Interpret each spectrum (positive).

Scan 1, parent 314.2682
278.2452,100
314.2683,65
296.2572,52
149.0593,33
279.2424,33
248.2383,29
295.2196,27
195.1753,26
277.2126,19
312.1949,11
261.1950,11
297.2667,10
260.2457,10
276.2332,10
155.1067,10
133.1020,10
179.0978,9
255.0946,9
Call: Composition C18H36NO3+; not identified further. Estimated probability 0.99. Elutes at 273 s.
Fragment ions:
  133.1020 = C10H13+
  155.1067 = C9H15O2+
  195.1753 = C13H23O+
  248.2383 = C17H30N+ (loss of CH6O3)
  278.2452 = C18H32NO+ (loss of 2 H2O)
  296.2572 = C18H34NO2+ (loss of H2O)
  314.2683 = precursor

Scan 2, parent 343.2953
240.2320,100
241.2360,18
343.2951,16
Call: Composition C19H39N2O3+; not identified further. Class: Carboxylic acids and derivatives. Estimated probability 1.00. Elutes at 276 s.
Fragment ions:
  240.2320 = C15H30NO+
  343.2951 = precursor

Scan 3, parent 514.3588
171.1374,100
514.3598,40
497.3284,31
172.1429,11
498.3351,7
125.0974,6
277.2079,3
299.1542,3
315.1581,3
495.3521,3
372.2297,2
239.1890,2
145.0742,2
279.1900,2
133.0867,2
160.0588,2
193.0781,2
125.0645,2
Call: Likely formula C24H48O10 ([M+NH4]+, ion C24H52NO10+). Class: Fatty Acyls. Estimated probability 0.95. Elutes at 300 s.
Structure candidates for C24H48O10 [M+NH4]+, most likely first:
  CCCCCCCC(=O)OCCOCCOCCOCCOCCOCCOCCOCCO 42%
  CCCCC(CC)C(=O)OCCOCCOCCOCCOCCOCCOCCOCCO 23%
  other 35%
Fragment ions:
  171.1374 = C10H19O2+
  497.3284 = C24H49O10+ (loss of NH3)
  514.3598 = precursor

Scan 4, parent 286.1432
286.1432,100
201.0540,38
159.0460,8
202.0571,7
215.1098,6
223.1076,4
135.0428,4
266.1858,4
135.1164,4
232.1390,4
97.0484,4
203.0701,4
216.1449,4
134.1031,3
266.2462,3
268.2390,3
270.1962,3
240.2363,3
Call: Composition C17H20NO3+; not identified further. Estimated probability 0.98. Elutes at 300 s.
Fragment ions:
  135.0428 = C8H7O2+
  135.1164 = C10H15+
  201.0540 = C12H9O3+ (loss of C5H11N)
  203.0701 = C12H11O3+ (loss of C5H9N)
  286.1432 = precursor

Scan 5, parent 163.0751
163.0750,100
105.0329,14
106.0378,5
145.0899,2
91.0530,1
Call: Composition C10H11O2+; not identified further. Possibly formed in the source. Estimated probability 1.00. Elutes at 359 s.
Fragment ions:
  91.0530 = C7H7+ (loss of C3H4O2)
  105.0329 = C7H5O+ (loss of C3H6O)
  163.0750 = precursor

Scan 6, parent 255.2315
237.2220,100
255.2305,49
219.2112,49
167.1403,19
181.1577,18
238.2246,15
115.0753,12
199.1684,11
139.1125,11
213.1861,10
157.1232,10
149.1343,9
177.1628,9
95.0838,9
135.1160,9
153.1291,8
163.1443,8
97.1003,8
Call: Composition C16H31O2+; not identified further. Estimated probability 1.00. Elutes at 361 s.
Fragment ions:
  97.1003 = C7H13+
  115.0753 = C6H11O2+
  135.1160 = C10H15+
  139.1125 = C9H15O+
  157.1232 = C9H17O2+ (loss of C7H14)
  177.1628 = C13H21+ (loss of C3H10O2)
  181.1577 = C12H21O+ (loss of C4H10O)
  199.1684 = C12H23O2+ (loss of C4H8)
  213.1861 = C13H25O2+ (loss of C3H6)
  219.2112 = C16H27+ (loss of 2 H2O)
  237.2220 = C16H29O+ (loss of H2O)
  255.2305 = precursor

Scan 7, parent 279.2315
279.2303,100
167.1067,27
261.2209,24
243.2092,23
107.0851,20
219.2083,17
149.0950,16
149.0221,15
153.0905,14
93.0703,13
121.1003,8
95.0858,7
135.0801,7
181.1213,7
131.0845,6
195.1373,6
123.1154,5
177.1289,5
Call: Composition C18H31O2+; not identified further. Class: Fatty Acyls. Estimated probability 1.00. Elutes at 379 s.
Fragment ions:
  93.0703 = C7H9+
  95.0858 = C7H11+
  107.0851 = C8H11+
  121.1003 = C9H13+
  123.1154 = C9H15+
  131.0845 = C10H11+
  135.0801 = C9H11O+
  149.0950 = C10H13O+
  153.0905 = C9H13O2+
  167.1067 = C10H15O2+
  181.1213 = C11H17O2+ (loss of C7H14)
  195.1373 = C12H19O2+ (loss of C6H12)
  243.2092 = C18H27+ (loss of 2 H2O)
  261.2209 = C18H29O+ (loss of H2O)
  279.2303 = precursor

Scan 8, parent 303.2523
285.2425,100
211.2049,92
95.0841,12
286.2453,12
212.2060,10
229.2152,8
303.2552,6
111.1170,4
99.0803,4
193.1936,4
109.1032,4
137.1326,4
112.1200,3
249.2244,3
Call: Level 3: C17H34O4 | [M+H]+ | MG 14:0 or isomer. The spectrum gives chain length, not branching or attachment site. Compound class: monoacylglycerol. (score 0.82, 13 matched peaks). Elutes at 392 s.
Fragment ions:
  95.0841 = C7H11+
  111.1170 = C8H15+
  137.1326 = C10H17+
  193.1936 = C14H25+
  211.2049 = C14H27O+ (loss of C3H8O3)
  229.2152 = C14H29O2+ (loss of C3H6O2)
  285.2425 = C17H33O3+ (loss of H2O)
  303.2552 = precursor

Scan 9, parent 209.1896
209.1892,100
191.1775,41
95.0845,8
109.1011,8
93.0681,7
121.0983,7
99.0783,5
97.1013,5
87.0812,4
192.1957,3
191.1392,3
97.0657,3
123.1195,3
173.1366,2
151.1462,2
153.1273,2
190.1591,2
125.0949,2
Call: Composition C14H25O+; not identified further. Estimated probability 0.99. Elutes at 393 s.
Fragment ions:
  87.0812 = C5H11O+
  95.0845 = C7H11+
  97.0657 = C6H9O+
  97.1013 = C7H13+
  109.1011 = C8H13+
  125.0949 = C8H13O+ (loss of C6H12)
  153.1273 = C10H17O+ (loss of C4H8)
  191.1775 = C14H23+ (loss of H2O)
  209.1892 = precursor

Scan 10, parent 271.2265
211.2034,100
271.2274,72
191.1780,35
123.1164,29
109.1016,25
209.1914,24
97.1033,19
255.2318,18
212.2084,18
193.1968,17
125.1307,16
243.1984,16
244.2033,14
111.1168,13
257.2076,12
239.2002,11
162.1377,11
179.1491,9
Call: Composition C16H31O3+; not identified further. Estimated probability 0.93. Elutes at 396 s.
Structure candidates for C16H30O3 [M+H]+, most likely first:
  [(1S)-1-[(2S,5S)-5-butyloxolan-2-yl]hexyl] acetate, CCCCCC(OC(C)=O)C1CCC(CCCC)O1 14%
  Malyngolide, CCCCCCCCCC1(CO)CCC(C)C(=O)O1 9%
  [(1S)-1-[(2S)-oxiran-2-yl]dodecyl] acetate, CCCCCCCCCCCC(OC(C)=O)C1CO1 4%
  other 73%
Fragment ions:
  109.1016 = C8H13+
  111.1168 = C8H15+
  123.1164 = C9H15+
  191.1780 = C14H23+ (loss of C2H8O3)
  211.2034 = C14H27O+ (loss of C2H4O2)
  239.2002 = C15H27O2+ (loss of CH4O)
  271.2274 = precursor

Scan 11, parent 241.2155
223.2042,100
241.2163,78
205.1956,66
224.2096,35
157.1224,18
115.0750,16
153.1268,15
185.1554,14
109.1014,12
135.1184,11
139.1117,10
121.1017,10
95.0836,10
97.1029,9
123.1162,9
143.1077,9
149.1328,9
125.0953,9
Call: Likely formula C15H28O2 ([M+H]+, ion C15H29O2+). Estimated probability 0.94. Elutes at 410 s.
Fragment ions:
  109.1014 = C8H13+
  115.0750 = C6H11O2+
  121.1017 = C9H13+
  123.1162 = C9H15+
  125.0953 = C8H13O+
  139.1117 = C9H15O+
  153.1268 = C10H17O+ (loss of C5H12O)
  157.1224 = C9H17O2+ (loss of C6H12)
  205.1956 = C15H25+ (loss of 2 H2O)
  223.2042 = C15H27O+ (loss of H2O)
  241.2163 = precursor

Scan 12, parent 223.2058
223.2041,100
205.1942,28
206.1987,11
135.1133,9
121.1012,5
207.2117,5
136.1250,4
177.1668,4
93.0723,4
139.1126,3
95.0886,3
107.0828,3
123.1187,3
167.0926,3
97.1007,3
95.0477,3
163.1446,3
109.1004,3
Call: Composition C15H27O+; not identified further. Estimated probability 1.00. Elutes at 413 s.
Structure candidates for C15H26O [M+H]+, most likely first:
  Bisabolol, CC(C)=CCCC(C)(O)C1CC=C(C)CC1 30%
  Guaiol(-), CC1CCC(C(C)(C)O)CC2=C1CCC2C 18%
  b-Eudesmol, C=C1CCCC2(C)CCC(C(C)(C)O)CC12 7%
  other 45%
Fragment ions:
  95.0477 = C6H7O+
  97.1007 = C7H13+
  109.1004 = C8H13+
  121.1012 = C9H13+
  139.1126 = C9H15O+ (loss of C6H12)
  205.1942 = C15H25+ (loss of H2O)
  223.2041 = precursor

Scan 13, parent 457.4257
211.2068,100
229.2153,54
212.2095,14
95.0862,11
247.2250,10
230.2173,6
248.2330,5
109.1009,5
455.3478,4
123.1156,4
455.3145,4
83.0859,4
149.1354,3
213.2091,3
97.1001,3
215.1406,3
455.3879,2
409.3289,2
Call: Composition C28H57O4+; not identified further. Estimated probability 0.99. Elutes at 421 s.
Fragment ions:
  95.0862 = C7H11+
  109.1009 = C8H13+
  211.2068 = C14H27O+
  229.2153 = C14H29O2+
  247.2250 = C14H31O3+

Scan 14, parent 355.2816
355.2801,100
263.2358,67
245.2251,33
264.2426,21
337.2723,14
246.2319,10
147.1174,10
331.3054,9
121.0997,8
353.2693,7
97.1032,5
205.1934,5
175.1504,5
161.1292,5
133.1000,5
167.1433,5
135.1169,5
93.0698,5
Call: Composition C21H39O4+; not identified further. Estimated probability 1.00. Elutes at 424 s.
Fragment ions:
  93.0698 = C7H9+
  121.0997 = C9H13+
  133.1000 = C10H13+
  135.1169 = C10H15+
  147.1174 = C11H15+
  167.1433 = C11H19O+
  205.1934 = C15H25+
  245.2251 = C18H29+
  263.2358 = C18H31O+ (loss of C3H8O3)
  337.2723 = C21H37O3+ (loss of H2O)
  355.2801 = precursor

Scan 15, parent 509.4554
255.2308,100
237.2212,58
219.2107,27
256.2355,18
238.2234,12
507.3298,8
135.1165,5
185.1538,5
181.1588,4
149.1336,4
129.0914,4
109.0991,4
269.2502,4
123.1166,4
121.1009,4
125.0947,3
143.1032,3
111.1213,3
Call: Composition C32H61O4+; not identified further. Estimated probability 1.00. Elutes at 433 s.
Fragment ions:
  135.1165 = C10H15+
  181.1588 = C12H21O+
  185.1538 = C11H21O2+
  219.2107 = C16H27+
  237.2212 = C16H29O+
  255.2308 = C16H31O2+

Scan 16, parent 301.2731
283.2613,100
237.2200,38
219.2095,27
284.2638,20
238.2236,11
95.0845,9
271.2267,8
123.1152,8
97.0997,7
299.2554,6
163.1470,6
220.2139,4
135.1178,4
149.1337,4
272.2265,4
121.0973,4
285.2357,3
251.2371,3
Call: Likely formula C18H36O3 ([M+H]+, ion C18H37O3+). Class: Fatty Acyls. Estimated probability 0.98. Elutes at 434 s.
Structure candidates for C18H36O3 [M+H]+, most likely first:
  ethyl 16-hydroxyhexadecanoate, CCOC(=O)CCCCCCCCCCCCCCCO 6%
  ethyl 3-hydroxyhexadecanoate, CCCCCCCCCCCCCC(O)CC(=O)OCC 5%
  other 89%
Fragment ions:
  95.0845 = C7H11+
  97.0997 = C7H13+
  123.1152 = C9H15+
  135.1178 = C10H15+
  163.1470 = C12H19+
  219.2095 = C16H27+ (loss of C2H10O3)
  237.2200 = C16H29O+ (loss of C2H8O2)
  271.2267 = C16H31O3+ (loss of C2H6)
  283.2613 = C18H35O2+ (loss of H2O)

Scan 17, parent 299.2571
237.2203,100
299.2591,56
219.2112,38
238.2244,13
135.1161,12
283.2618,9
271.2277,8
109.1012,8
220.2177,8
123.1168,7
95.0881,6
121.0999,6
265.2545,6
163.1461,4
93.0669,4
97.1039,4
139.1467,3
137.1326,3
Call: Composition C18H35O3+; not identified further. Estimated probability 1.00. Elutes at 436 s.
Fragment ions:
  109.1012 = C8H13+
  121.0999 = C9H13+
  123.1168 = C9H15+
  135.1161 = C10H15+
  219.2112 = C16H27+ (loss of C2H8O3)
  237.2203 = C16H29O+ (loss of C2H6O2)
  271.2277 = C16H31O3+ (loss of C2H4)
  299.2591 = precursor

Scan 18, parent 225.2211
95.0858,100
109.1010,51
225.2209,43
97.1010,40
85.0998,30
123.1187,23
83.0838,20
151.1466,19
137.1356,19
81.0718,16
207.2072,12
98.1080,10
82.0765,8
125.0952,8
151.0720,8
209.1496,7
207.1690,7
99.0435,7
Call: Composition C15H29O+; not identified further. Estimated probability 1.00. Elutes at 439 s.
Fragment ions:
  85.0998 = C6H13+
  95.0858 = C7H11+
  97.1010 = C7H13+
  109.1010 = C8H13+
  125.0952 = C8H13O+
  151.1466 = C11H19+ (loss of C4H10O)
  225.2209 = precursor

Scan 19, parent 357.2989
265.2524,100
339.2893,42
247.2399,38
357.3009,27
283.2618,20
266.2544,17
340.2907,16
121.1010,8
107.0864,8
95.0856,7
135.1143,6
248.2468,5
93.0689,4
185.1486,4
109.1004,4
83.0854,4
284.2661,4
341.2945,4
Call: C21H40O4, [M+H]+: MG 18:1 or an isomer (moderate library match). (monoacylglycerol). Elutes at 441 s.
Fragment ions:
  83.0854 = C6H11+
  93.0689 = C7H9+
  95.0856 = C7H11+
  107.0864 = C8H11+
  109.1004 = C8H13+
  121.1010 = C9H13+
  247.2399 = C18H31+
  265.2524 = C18H33O+ (loss of C3H8O3)
  283.2618 = C18H35O2+ (loss of C3H6O2)
  339.2893 = C21H39O3+ (loss of H2O)
  357.3009 = precursor

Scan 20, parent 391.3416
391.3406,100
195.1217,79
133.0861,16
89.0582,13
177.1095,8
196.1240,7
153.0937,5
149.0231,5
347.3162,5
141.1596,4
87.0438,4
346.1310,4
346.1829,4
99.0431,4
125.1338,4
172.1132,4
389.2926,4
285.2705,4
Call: Likely formula C22H46O5 ([M+H]+, ion C22H47O5+). Class: Organooxygen compounds. Estimated probability 0.94. Elutes at 445 s.
Structure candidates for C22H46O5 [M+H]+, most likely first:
  2-[2-[2-(2-tetradecoxyethoxy)ethoxy]ethoxy]ethanol, CCCCCCCCCCCCCCOCCOCCOCCOCCO 58%
  other 42%
Fragment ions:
  87.0438 = C4H7O2+
  99.0431 = C5H7O2+
  195.1217 = C8H19O5+
  347.3162 = C20H43O4+ (loss of C2H4O)
  391.3406 = precursor

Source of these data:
Species: Homo sapiens
Mass spectrometer: maXis
Preparation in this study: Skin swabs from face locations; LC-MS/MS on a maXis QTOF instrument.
Treatment: Colgate facial cleanser
Material: facial skin swab
Time: day 1, 4 hours after first use
Data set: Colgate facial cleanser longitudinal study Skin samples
Keywords: Facial cleanser, skin, temporal
Repository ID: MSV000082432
